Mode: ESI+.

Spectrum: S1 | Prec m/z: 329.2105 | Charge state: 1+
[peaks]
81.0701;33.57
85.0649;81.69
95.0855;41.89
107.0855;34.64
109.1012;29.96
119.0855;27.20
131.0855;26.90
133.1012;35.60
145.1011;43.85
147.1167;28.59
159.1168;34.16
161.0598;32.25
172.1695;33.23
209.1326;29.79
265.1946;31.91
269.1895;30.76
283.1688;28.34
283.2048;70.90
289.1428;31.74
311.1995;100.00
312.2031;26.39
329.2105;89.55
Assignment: Composition C21H29O3+; not identified further. Confidence 1.00. tR 3.7 min.
Assigned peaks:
m/z 81.0701 C6H9+
m/z 85.0649 C5H9O+
m/z 95.0855 C7H11+
m/z 107.0855 C8H11+
m/z 109.1012 C8H13+
m/z 119.0855 C9H11+
m/z 131.0855 C10H11+
m/z 133.1012 C10H13+
m/z 145.1011 C11H13+
m/z 147.1167 C11H15+
m/z 159.1168 C12H15+
m/z 161.0598 C10H9O2+
m/z 209.1326 C16H17+
m/z 265.1946 C20H25+ (CH2O2 + H2O lost)
m/z 269.1895 C19H25O+ (C2H4O2 lost)
m/z 283.1688 C19H23O2+ (C2H6O lost)
m/z 283.2048 C20H27O+ (CH2O2 lost)
m/z 311.1995 C21H27O2+ (H2O lost)
m/z 329.2105 C21H29O3+ precursor

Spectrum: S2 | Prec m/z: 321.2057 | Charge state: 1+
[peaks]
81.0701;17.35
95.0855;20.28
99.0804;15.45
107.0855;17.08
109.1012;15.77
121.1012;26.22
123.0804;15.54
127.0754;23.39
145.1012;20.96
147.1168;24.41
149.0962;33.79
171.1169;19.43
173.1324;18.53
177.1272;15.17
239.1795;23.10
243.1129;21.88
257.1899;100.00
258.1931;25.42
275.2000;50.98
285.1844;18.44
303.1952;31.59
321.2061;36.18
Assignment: Composition C19H29O4+; not identified further. Confidence 0.99. tR 3.6 min.
Assigned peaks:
m/z 81.0701 C6H9+
m/z 95.0855 C7H11+
m/z 99.0804 C6H11O+
m/z 107.0855 C8H11+
m/z 109.1012 C8H13+
m/z 123.0804 C8H11O+
m/z 127.0754 C7H11O2+
m/z 145.1012 C11H13+
m/z 147.1168 C11H15+
m/z 149.0962 C10H13O+
m/z 171.1169 C13H15+
m/z 173.1324 C13H17+
m/z 177.1272 C12H17O+
m/z 239.1795 C18H23+ (CH6O4 lost)
m/z 257.1899 C18H25O+ (CH2O2 + H2O lost)
m/z 275.2000 C18H27O2+ (CH2O2 lost)
m/z 285.1844 C19H25O2+ (2 H2O lost)
m/z 303.1952 C19H27O3+ (H2O lost)
m/z 321.2061 C19H29O4+ precursor

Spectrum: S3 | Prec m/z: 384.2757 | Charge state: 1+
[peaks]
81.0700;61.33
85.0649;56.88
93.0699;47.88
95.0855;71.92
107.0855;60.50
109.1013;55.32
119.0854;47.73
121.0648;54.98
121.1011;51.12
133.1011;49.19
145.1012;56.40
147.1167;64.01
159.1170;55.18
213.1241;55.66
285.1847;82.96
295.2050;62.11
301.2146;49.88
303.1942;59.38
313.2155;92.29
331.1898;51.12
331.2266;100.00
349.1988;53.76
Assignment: Composition C21H38NO5+; not identified further. Likely class: Steroids and steroid derivatives. Confidence 1.00. tR 3.7 min.
Assigned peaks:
m/z 81.0700 C6H9+
m/z 85.0649 C5H9O+
m/z 93.0699 C7H9+
m/z 95.0855 C7H11+
m/z 107.0855 C8H11+
m/z 109.1013 C8H13+
m/z 119.0854 C9H11+
m/z 121.0648 C8H9O+
m/z 133.1011 C10H13+
m/z 145.1012 C11H13+
m/z 147.1167 C11H15+
m/z 159.1170 C12H15+
m/z 285.1847 C19H25O2+ (C2H13NO3 lost)
m/z 295.2050 C21H27O+ (H11NO4 lost)
m/z 301.2146 C20H29O2+ (CH9NO3 lost)
m/z 303.1942 C19H27O3+ (C2H11NO2 lost)
m/z 313.2155 C21H29O2+ (H9NO3 lost)
m/z 331.2266 C21H31O3+ (2 H2O + NH3 lost)

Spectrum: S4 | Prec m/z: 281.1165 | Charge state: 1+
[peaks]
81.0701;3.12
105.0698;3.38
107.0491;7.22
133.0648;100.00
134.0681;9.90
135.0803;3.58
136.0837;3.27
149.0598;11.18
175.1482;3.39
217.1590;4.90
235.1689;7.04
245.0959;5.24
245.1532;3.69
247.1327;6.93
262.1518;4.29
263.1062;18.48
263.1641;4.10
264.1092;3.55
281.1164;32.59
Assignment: Composition C18H17O3+; not identified further. Confidence 0.98. tR 3.7 min.
Assigned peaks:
m/z 107.0491 C7H7O+
m/z 133.0648 C9H9O+
m/z 149.0598 C9H9O2+
m/z 245.0959 C18H13O+ (2 H2O lost)
m/z 263.1062 C18H15O2+ (H2O lost)
m/z 281.1164 C18H17O3+ precursor

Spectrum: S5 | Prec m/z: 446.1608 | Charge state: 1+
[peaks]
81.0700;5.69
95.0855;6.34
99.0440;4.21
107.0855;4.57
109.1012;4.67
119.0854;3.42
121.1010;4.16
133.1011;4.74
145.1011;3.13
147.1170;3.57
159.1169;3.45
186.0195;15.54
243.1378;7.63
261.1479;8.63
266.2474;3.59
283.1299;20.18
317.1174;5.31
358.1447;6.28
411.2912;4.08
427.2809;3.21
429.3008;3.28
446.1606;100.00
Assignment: Composition C21H29NNaO6S+; not identified further. Another ion of the same compound would help confirm this. Confidence 0.96. tR 3.8 min.
Assigned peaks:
m/z 81.0700 C6H9+
m/z 95.0855 C7H11+
m/z 99.0440 C5H7O2+
m/z 107.0855 C8H11+
m/z 109.1012 C8H13+
m/z 119.0854 C9H11+
m/z 133.1011 C10H13+
m/z 145.1011 C11H13+
m/z 147.1170 C11H15+
m/z 159.1169 C12H15+
m/z 261.1479 C16H21O3+
m/z 283.1299 C16H20NaO3+
m/z 317.1174 C16H22NaO3S+
m/z 446.1606 C21H29NNaO6S+ precursor

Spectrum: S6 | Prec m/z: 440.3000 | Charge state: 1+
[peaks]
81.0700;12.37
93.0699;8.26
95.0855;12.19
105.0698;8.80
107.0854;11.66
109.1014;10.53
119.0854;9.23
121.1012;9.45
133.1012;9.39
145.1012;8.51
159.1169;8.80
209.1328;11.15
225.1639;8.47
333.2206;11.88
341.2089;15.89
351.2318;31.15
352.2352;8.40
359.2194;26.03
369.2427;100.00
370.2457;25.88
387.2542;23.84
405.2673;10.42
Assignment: C24H42NO6+; most likely C24H38O6 as [M+NH4]+. No structure assigned. Confidence 0.94. tR 3.7 min.
Assigned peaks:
m/z 81.0700 C6H9+
m/z 93.0699 C7H9+
m/z 95.0855 C7H11+
m/z 105.0698 C8H9+
m/z 107.0854 C8H11+
m/z 109.1014 C8H13+
m/z 119.0854 C9H11+
m/z 133.1012 C10H13+
m/z 145.1012 C11H13+
m/z 159.1169 C12H15+
m/z 209.1328 C16H17+
m/z 225.1639 C17H21+
m/z 341.2089 C22H29O3+ (C2H13NO3 lost)
m/z 351.2318 C24H31O2+ (H11NO4 lost)
m/z 359.2194 C22H31O4+ (C2H11NO2 lost)
m/z 369.2427 C24H33O3+ (H9NO3 lost)
m/z 387.2542 C24H35O4+ (2 H2O + NH3 lost)

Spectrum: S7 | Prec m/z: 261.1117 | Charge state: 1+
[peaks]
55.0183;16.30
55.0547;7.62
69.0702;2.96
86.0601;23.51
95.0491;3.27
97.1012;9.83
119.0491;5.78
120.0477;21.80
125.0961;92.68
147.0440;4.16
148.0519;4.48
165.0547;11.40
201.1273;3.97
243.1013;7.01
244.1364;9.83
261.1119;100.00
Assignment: Composition C15H17O4+; not identified further. Confidence 0.99. tR 3.6 min.
Assigned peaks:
m/z 55.0183 C3H3O+
m/z 55.0547 C4H7+
m/z 97.1012 C7H13+
m/z 119.0491 C8H7O+
m/z 125.0961 C8H13O+
m/z 147.0440 C9H7O2+
m/z 165.0547 C9H9O3+ (C6H8O lost)
m/z 243.1013 C15H15O3+ (H2O lost)
m/z 261.1119 C15H17O4+ precursor

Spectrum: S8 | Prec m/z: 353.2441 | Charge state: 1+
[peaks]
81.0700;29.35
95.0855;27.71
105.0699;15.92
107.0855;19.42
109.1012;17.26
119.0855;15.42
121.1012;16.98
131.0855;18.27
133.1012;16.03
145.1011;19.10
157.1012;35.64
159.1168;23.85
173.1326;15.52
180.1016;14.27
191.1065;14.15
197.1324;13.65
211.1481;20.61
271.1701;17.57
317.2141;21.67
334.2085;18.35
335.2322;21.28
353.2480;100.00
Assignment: Composition C24H33O2+; not identified further. Confidence 0.91. tR 3.6 min.
Assigned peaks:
m/z 81.0700 C6H9+
m/z 95.0855 C7H11+
m/z 105.0699 C8H9+
m/z 107.0855 C8H11+
m/z 109.1012 C8H13+
m/z 119.0855 C9H11+
m/z 131.0855 C10H11+
m/z 133.1012 C10H13+
m/z 145.1011 C11H13+
m/z 157.1012 C12H13+
m/z 159.1168 C12H15+
m/z 173.1326 C13H17+
m/z 191.1065 C12H15O2+
m/z 197.1324 C15H17+
m/z 211.1481 C16H19+
m/z 271.1701 C18H23O2+ (C6H10 lost)
m/z 353.2480 C24H33O2+ precursor

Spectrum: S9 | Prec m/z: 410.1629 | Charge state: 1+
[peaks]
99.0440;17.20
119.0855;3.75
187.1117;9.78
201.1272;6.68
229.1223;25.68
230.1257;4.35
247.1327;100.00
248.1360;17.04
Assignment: Composition C20H28NO6S+; not identified further. Confidence 0.91. tR 3.6 min.
Assigned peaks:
m/z 99.0440 C5H7O2+
m/z 187.1117 C13H15O+
m/z 201.1272 C14H17O+
m/z 229.1223 C15H17O2+
m/z 247.1327 C15H19O3+

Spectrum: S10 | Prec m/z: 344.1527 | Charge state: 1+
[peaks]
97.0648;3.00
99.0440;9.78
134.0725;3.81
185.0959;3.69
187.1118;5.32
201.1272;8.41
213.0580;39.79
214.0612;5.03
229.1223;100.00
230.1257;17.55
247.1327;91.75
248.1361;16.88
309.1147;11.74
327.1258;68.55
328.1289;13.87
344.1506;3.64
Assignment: C16H26NO5S+; most likely C16H22O5S as [M+NH4]+. No structure assigned. Confidence 0.92. tR 3.5 min.
Assigned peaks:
m/z 99.0440 C5H7O2+
m/z 187.1118 C13H15O+
m/z 201.1272 C14H17O+
m/z 213.0580 C10H13O3S+
m/z 229.1223 C15H17O2+
m/z 247.1327 C15H19O3+ (CH7NO2S lost)
m/z 309.1147 C16H21O4S+ (H2O + NH3 lost)
m/z 327.1258 C16H23O5S+ (NH3 lost)
m/z 344.1506 C16H26NO5S+ precursor

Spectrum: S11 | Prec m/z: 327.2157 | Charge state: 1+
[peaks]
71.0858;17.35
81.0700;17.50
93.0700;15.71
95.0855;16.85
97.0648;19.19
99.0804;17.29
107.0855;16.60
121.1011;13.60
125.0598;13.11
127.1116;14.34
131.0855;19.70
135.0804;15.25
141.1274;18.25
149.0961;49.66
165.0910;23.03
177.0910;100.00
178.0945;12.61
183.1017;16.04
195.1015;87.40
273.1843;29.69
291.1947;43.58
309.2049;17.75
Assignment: Composition C18H31O5+; not identified further. Another ion of the same compound would help confirm this. Confidence 0.92. tR 3.6 min.
Assigned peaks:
m/z 71.0858 C5H11+
m/z 81.0700 C6H9+
m/z 93.0700 C7H9+
m/z 95.0855 C7H11+
m/z 97.0648 C6H9O+
m/z 99.0804 C6H11O+
m/z 107.0855 C8H11+
m/z 125.0598 C7H9O2+
m/z 127.1116 C8H15O+
m/z 131.0855 C10H11+
m/z 135.0804 C9H11O+
m/z 141.1274 C9H17O+
m/z 149.0961 C10H13O+
m/z 165.0910 C10H13O2+
m/z 177.0910 C11H13O2+
m/z 183.1017 C10H15O3+
m/z 195.1015 C11H15O3+
m/z 273.1843 C18H25O2+ (3 H2O lost)
m/z 291.1947 C18H27O3+ (2 H2O lost)
m/z 309.2049 C18H29O4+ (H2O lost)

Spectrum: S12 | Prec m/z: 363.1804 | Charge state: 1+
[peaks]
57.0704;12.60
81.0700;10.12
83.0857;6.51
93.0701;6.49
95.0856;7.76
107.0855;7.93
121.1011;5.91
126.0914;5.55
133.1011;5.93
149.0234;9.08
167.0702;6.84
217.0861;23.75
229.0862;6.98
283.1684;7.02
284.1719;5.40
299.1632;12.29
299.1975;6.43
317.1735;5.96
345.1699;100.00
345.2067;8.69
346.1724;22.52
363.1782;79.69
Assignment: C20H27O6+; most likely C20H26O6 as [M+H]+. No structure assigned. Confidence 0.92. tR 3.7 min.
Assigned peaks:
m/z 57.0704 C4H9+
m/z 81.0700 C6H9+
m/z 83.0857 C6H11+
m/z 93.0701 C7H9+
m/z 95.0856 C7H11+
m/z 107.0855 C8H11+
m/z 133.1011 C10H13+
m/z 149.0234 C8H5O3+
m/z 167.0702 C9H11O3+
m/z 217.0861 C13H13O3+
m/z 229.0862 C14H13O3+
m/z 283.1684 C19H23O2+ (CH4O4 lost)
m/z 299.1632 C19H23O3+ (CH2O2 + H2O lost)
m/z 317.1735 C19H25O4+ (CH2O2 lost)
m/z 345.1699 C20H25O5+ (H2O lost)
m/z 363.1782 C20H27O6+ precursor

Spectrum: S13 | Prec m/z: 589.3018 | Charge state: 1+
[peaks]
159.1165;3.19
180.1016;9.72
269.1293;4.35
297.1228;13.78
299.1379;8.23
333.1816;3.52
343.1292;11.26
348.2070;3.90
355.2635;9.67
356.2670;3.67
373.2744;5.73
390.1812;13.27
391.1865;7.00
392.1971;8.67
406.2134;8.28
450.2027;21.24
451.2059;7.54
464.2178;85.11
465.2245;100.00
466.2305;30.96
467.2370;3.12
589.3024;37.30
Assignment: C33H41N4O6+; most likely C33H40N4O6 as [M+H]+. No structure assigned. Confidence 0.94. tR 3.7 min.
Structure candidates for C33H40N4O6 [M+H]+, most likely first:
14% CCC1=C(C)C(=CC2=NC(=Cc3[nH]c(CC4NC(=O)C(C)=C4CC)c(C)c3CCC(=O)O)C(CCC(=O)O)=C2C)NC1=O (in silico)
86% not listed
Assigned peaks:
m/z 180.1016 C10H14NO2+
m/z 269.1293 C16H17N2O2+
m/z 297.1228 C17H17N2O3+
m/z 299.1379 C17H19N2O3+
m/z 343.1292 C18H19N2O5+
m/z 355.2635 C24H35O2+
m/z 390.1812 C23H24N3O3+
m/z 391.1865 C20H27N2O6+
m/z 392.1971 C23H26N3O3+
m/z 406.2134 C24H28N3O3+
m/z 450.2027 C25H28N3O5+
m/z 464.2178 C26H30N3O5+
m/z 465.2245 C28H33O6+
m/z 589.3024 C33H41N4O6+ precursor

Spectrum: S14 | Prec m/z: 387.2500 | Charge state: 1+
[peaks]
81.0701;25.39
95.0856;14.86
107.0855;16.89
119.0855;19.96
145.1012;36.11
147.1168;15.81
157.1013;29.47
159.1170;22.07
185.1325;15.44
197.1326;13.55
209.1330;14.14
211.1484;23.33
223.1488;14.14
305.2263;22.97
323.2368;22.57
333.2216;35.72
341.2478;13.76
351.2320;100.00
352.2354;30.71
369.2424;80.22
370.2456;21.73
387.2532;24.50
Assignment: Composition C24H35O4+; not identified further. Confidence 1.00. tR 3.6 min.
Assigned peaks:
m/z 81.0701 C6H9+
m/z 95.0856 C7H11+
m/z 107.0855 C8H11+
m/z 119.0855 C9H11+
m/z 145.1012 C11H13+
m/z 147.1168 C11H15+
m/z 157.1013 C12H13+
m/z 159.1170 C12H15+
m/z 185.1325 C14H17+
m/z 197.1326 C15H17+
m/z 209.1330 C16H17+
m/z 211.1484 C16H19+
m/z 223.1488 C17H19+
m/z 305.2263 C23H29+ (CH6O4 lost)
m/z 323.2368 C23H31O+ (CH2O2 + H2O lost)
m/z 333.2216 C24H29O+ (3 H2O lost)
m/z 341.2478 C23H33O2+ (CH2O2 lost)
m/z 351.2320 C24H31O2+ (2 H2O lost)
m/z 369.2424 C24H33O3+ (H2O lost)
m/z 387.2532 C24H35O4+ precursor

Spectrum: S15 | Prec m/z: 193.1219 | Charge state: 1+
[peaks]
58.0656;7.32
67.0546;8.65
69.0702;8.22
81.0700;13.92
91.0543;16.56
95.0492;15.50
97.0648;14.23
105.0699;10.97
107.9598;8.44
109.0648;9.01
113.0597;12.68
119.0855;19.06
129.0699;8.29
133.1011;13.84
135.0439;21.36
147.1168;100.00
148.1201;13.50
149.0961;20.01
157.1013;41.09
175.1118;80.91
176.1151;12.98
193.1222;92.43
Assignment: Composition C12H17O2+; not identified further. Confidence 1.00. tR 3.7 min.
Assigned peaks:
m/z 67.0546 C5H7+
m/z 69.0702 C5H9+
m/z 81.0700 C6H9+
m/z 91.0543 C7H7+
m/z 95.0492 C6H7O+ (C6H10O lost)
m/z 97.0648 C6H9O+ (C6H8O lost)
m/z 105.0699 C8H9+ (C4H8O2 lost)
m/z 109.0648 C7H9O+ (C5H8O lost)
m/z 113.0597 C6H9O2+ (C6H8 lost)
m/z 119.0855 C9H11+ (C3H6O2 lost)
m/z 129.0699 C10H9+ (C2H8O2 lost)
m/z 133.1011 C10H13+ (C2H4O2 lost)
m/z 135.0439 C8H7O2+ (C4H10 lost)
m/z 147.1168 C11H15+ (CH2O2 lost)
m/z 149.0961 C10H13O+ (C2H4O lost)
m/z 157.1013 C12H13+ (2 H2O lost)
m/z 175.1118 C12H15O+ (H2O lost)
m/z 193.1222 C12H17O2+ precursor

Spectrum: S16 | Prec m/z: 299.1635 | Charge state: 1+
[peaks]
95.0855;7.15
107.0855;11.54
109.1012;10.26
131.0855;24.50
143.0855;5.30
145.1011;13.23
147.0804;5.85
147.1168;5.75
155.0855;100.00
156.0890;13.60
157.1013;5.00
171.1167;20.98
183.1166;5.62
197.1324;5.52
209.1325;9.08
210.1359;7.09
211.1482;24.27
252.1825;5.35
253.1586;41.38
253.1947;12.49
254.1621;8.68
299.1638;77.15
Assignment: Composition C19H23O3+; not identified further. Confidence 1.00. tR 3.8 min.
Structure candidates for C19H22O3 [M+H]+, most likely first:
7% CC(=O)c1ccc2c(c1)C1C(=O)OCC3(C)CCCC2(C)C13
4% CC(C)c1ccc2c(c1)C(=O)CC1C3(C)CCCC21OC3=O
89% not listed
Assigned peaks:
m/z 95.0855 C7H11+
m/z 107.0855 C8H11+
m/z 109.1012 C8H13+
m/z 131.0855 C10H11+
m/z 143.0855 C11H11+
m/z 145.1011 C11H13+
m/z 147.0804 C10H11O+
m/z 147.1168 C11H15+
m/z 155.0855 C12H11+
m/z 157.1013 C12H13+
m/z 171.1167 C13H15+
m/z 183.1166 C14H15+
m/z 197.1324 C15H17+
m/z 209.1325 C16H17+ (C3H6O3 lost)
m/z 211.1482 C16H19+ (C3H4O3 lost)
m/z 253.1586 C18H21O+ (CH2O2 lost)
m/z 299.1638 C19H23O3+ precursor

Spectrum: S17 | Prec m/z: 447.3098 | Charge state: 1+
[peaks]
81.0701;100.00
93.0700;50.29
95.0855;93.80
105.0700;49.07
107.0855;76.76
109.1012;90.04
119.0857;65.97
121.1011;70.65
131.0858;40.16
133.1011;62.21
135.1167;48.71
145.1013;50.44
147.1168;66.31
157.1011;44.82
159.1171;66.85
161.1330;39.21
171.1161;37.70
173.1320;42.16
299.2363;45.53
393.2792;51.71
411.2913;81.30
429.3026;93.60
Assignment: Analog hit: cholic acid | CC(CCC(=O)O)C1CCC2C3C(O)CC4CC(O)CCC4(C)C3CC(O)C12C | [M+H-H2O]+ | delta +56.0262 | +C3H4O. Ion formula C27H43O5+. Treat the relationship as a lead only. tR 3.7 min.
Assigned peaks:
m/z 81.0701 C6H9+
m/z 93.0700 C7H9+
m/z 95.0855 C7H11+
m/z 105.0700 C8H9+
m/z 107.0855 C8H11+
m/z 109.1012 C8H13+
m/z 119.0857 C9H11+
m/z 131.0858 C10H11+
m/z 133.1011 C10H13+
m/z 135.1167 C10H15+
m/z 145.1013 C11H13+
m/z 147.1168 C11H15+
m/z 157.1011 C12H13+
m/z 159.1171 C12H15+
m/z 161.1330 C12H17+
m/z 171.1161 C13H15+
m/z 173.1320 C13H17+
m/z 393.2792 C27H37O2+ (3 H2O lost)
m/z 411.2913 C27H39O3+ (2 H2O lost)
m/z 429.3026 C27H41O4+ (H2O lost)

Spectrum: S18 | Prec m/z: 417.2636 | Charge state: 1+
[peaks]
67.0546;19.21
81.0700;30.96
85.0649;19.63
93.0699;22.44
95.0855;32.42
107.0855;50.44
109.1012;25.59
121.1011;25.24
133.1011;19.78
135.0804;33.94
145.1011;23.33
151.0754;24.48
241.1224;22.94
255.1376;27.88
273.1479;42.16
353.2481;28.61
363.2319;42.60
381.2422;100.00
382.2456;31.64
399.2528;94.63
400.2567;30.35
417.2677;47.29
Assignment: Composition C25H37O5+; not identified further. Likely class: Prenol lipids. Confidence 1.00. tR 3.6 min.
Assigned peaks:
m/z 67.0546 C5H7+
m/z 81.0700 C6H9+
m/z 85.0649 C5H9O+
m/z 93.0699 C7H9+
m/z 95.0855 C7H11+
m/z 107.0855 C8H11+
m/z 109.1012 C8H13+
m/z 133.1011 C10H13+
m/z 135.0804 C9H11O+
m/z 145.1011 C11H13+
m/z 151.0754 C9H11O2+
m/z 241.1224 C16H17O2+
m/z 255.1376 C17H19O2+
m/z 273.1479 C17H21O3+
m/z 353.2481 C24H33O2+ (CH2O2 + H2O lost)
m/z 363.2319 C25H31O2+ (3 H2O lost)
m/z 381.2422 C25H33O3+ (2 H2O lost)
m/z 399.2528 C25H35O4+ (H2O lost)
m/z 417.2677 C25H37O5+ precursor

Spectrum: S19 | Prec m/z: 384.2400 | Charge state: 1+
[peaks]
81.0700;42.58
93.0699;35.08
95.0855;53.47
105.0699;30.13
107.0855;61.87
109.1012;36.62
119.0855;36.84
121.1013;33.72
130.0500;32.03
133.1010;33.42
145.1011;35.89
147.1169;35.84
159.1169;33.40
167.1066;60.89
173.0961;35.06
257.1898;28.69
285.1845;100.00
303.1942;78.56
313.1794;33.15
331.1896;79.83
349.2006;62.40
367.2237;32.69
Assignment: Composition C20H34NO6+; not identified further. Confidence 1.00. tR 3.6 min.
Assigned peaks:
m/z 81.0700 C6H9+
m/z 93.0699 C7H9+
m/z 95.0855 C7H11+
m/z 105.0699 C8H9+
m/z 107.0855 C8H11+
m/z 109.1012 C8H13+
m/z 119.0855 C9H11+
m/z 133.1010 C10H13+
m/z 145.1011 C11H13+
m/z 147.1169 C11H15+
m/z 159.1169 C12H15+
m/z 167.1066 C10H15O2+
m/z 173.0961 C12H13O+
m/z 257.1898 C18H25O+
m/z 285.1845 C19H25O2+ (CH9NO4 lost)
m/z 303.1942 C19H27O3+ (CH7NO3 lost)
m/z 313.1794 C20H25O3+ (H9NO3 lost)
m/z 331.1896 C20H27O4+ (2 H2O + NH3 lost)
m/z 349.2006 C20H29O5+ (H2O + NH3 lost)

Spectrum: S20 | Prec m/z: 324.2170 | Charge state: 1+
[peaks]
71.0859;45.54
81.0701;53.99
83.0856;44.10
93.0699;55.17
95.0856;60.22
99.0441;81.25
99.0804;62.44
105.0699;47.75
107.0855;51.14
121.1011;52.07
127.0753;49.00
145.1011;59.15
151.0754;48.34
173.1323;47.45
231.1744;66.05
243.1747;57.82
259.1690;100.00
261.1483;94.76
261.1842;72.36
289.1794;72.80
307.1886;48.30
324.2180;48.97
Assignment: Composition C18H30NO4+; not identified further. Confidence 0.99. tR 3.7 min.
Assigned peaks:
m/z 71.0859 C5H11+
m/z 81.0701 C6H9+
m/z 83.0856 C6H11+
m/z 93.0699 C7H9+
m/z 95.0856 C7H11+
m/z 99.0441 C5H7O2+
m/z 99.0804 C6H11O+
m/z 105.0699 C8H9+
m/z 107.0855 C8H11+
m/z 127.0753 C7H11O2+
m/z 145.1011 C11H13+
m/z 151.0754 C9H11O2+
m/z 173.1323 C13H17+
m/z 231.1744 C16H23O+ (C2H7NO3 lost)
m/z 243.1747 C17H23O+ (CH7NO3 lost)
m/z 259.1690 C17H23O2+ (CH7NO2 lost)
m/z 261.1483 C16H21O3+ (C2H9NO lost)
m/z 261.1842 C17H25O2+ (CH5NO2 lost)
m/z 289.1794 C18H25O3+ (H2O + NH3 lost)
m/z 307.1886 C18H27O4+ (NH3 lost)
m/z 324.2180 C18H30NO4+ precursor

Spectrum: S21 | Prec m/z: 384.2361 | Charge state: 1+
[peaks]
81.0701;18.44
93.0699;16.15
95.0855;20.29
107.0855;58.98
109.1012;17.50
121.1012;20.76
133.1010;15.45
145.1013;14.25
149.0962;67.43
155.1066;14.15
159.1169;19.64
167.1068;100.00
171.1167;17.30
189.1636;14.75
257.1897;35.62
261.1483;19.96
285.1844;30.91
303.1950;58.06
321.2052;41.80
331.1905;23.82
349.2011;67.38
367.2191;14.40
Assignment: C20H34NO6+; most likely C20H30O6 as [M+NH4]+. No structure assigned. Confidence 0.93. tR 3.9 min.
Assigned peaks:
m/z 81.0701 C6H9+
m/z 93.0699 C7H9+
m/z 95.0855 C7H11+
m/z 107.0855 C8H11+
m/z 109.1012 C8H13+
m/z 133.1010 C10H13+
m/z 145.1013 C11H13+
m/z 149.0962 C10H13O+
m/z 155.1066 C9H15O2+
m/z 159.1169 C12H15+
m/z 167.1068 C10H15O2+
m/z 171.1167 C13H15+
m/z 189.1636 C14H21+
m/z 257.1897 C18H25O+
m/z 285.1844 C19H25O2+ (CH9NO4 lost)
m/z 303.1950 C19H27O3+ (CH7NO3 lost)
m/z 321.2052 C19H29O4+ (CH5NO2 lost)
m/z 331.1905 C20H27O4+ (2 H2O + NH3 lost)
m/z 349.2011 C20H29O5+ (H2O + NH3 lost)

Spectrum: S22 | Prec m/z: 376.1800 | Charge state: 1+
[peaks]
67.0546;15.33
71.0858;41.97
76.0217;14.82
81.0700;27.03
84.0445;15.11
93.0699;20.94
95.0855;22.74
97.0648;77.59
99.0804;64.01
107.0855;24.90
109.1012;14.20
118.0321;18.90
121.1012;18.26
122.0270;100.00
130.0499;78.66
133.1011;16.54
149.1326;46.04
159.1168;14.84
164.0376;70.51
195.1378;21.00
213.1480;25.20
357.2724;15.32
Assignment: C17H30NO6S+; most likely C17H29NO6S as [M+H]+. No structure assigned. Confidence 0.95. tR 3.6 min.
Assigned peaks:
m/z 67.0546 C5H7+
m/z 71.0858 C5H11+
m/z 76.0217 C2H6NS+
m/z 81.0700 C6H9+
m/z 84.0445 C4H6NO+
m/z 93.0699 C7H9+
m/z 95.0855 C7H11+
m/z 97.0648 C6H9O+
m/z 99.0804 C6H11O+
m/z 107.0855 C8H11+
m/z 109.1012 C8H13+
m/z 118.0321 C4H8NOS+
m/z 122.0270 C3H8NO2S+
m/z 130.0499 C5H8NO3+
m/z 133.1011 C10H13+
m/z 149.1326 C11H17+
m/z 159.1168 C12H15+
m/z 164.0376 C5H10NO3S+
m/z 195.1378 C12H19O2+
m/z 213.1480 C12H21O3+

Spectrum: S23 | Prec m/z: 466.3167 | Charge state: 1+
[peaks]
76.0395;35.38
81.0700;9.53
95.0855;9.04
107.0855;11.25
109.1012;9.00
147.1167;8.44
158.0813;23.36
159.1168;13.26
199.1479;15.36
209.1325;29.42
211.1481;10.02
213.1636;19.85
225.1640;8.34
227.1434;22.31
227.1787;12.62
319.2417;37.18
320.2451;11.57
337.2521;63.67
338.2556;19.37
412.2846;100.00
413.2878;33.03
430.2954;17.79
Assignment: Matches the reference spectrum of glycocholic acid. Formula C26H43NO6, ion [M+H]+, structure CC(CCC(=O)NCC(=O)O)C1CCC2C3C(O)CC4CC(O)CCC4(C)C3CC(O)C12C. tR 3.9 min.
Assigned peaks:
m/z 76.0395 C2H6NO2+
m/z 81.0700 C6H9+
m/z 95.0855 C7H11+
m/z 107.0855 C8H11+
m/z 109.1012 C8H13+
m/z 147.1167 C11H15+
m/z 158.0813 C7H12NO3+ (piece *C(C)CCC(=O)NCC(=O)O)
m/z 159.1168 C12H15+
m/z 199.1479 C15H19+
m/z 209.1325 C16H17+
m/z 211.1481 C16H19+
m/z 213.1636 C16H21+
m/z 225.1640 C17H21+
m/z 227.1434 C16H19O+
m/z 227.1787 C17H23+
m/z 319.2417 C24H31+
m/z 337.2521 C24H33O+
m/z 412.2846 C26H38NO3+ (3 H2O lost)
m/z 430.2954 C26H40NO4+ (2 H2O lost)

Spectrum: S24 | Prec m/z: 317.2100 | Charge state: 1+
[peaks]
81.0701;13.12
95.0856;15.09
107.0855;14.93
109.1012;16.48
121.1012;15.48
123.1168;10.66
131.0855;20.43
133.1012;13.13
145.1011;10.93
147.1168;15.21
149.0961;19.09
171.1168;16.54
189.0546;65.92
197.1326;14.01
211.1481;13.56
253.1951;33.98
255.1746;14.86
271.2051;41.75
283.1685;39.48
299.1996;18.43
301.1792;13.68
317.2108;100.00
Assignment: Composition C20H29O3+; not identified further. Confidence 1.00. tR 3.7 min.
Assigned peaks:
m/z 81.0701 C6H9+
m/z 95.0856 C7H11+
m/z 107.0855 C8H11+
m/z 109.1012 C8H13+
m/z 123.1168 C9H15+
m/z 131.0855 C10H11+
m/z 133.1012 C10H13+
m/z 145.1011 C11H13+
m/z 147.1168 C11H15+
m/z 149.0961 C10H13O+
m/z 171.1168 C13H15+
m/z 189.0546 C11H9O3+
m/z 197.1326 C15H17+
m/z 211.1481 C16H19+
m/z 253.1951 C19H25+ (CH2O2 + H2O lost)
m/z 255.1746 C18H23O+ (C2H6O2 lost)
m/z 271.2051 C19H27O+ (CH2O2 lost)
m/z 283.1685 C19H23O2+ (CH6O lost)
m/z 299.1996 C20H27O2+ (H2O lost)
m/z 301.1792 C19H25O3+ (CH4 lost)
m/z 317.2108 C20H29O3+ precursor

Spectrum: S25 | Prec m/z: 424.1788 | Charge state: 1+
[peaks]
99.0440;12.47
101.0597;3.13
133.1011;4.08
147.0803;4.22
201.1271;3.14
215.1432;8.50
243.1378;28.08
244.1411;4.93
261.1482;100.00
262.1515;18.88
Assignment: Composition C21H30NO6S+; not identified further. Likely class: Carboxylic acids and derivatives. Confidence 0.98. tR 3.8 min.
Assigned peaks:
m/z 99.0440 C5H7O2+
m/z 133.1011 C10H13+
m/z 147.0803 C10H11O+
m/z 215.1432 C15H19O+
m/z 243.1378 C16H19O2+
m/z 261.1482 C16H21O3+

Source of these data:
Organism or sample type: Rattus norvegicus
Acquired on: Q Exactive
Material: feces
Data set: ONR RatStudy
Tags: Sleep Deprivation
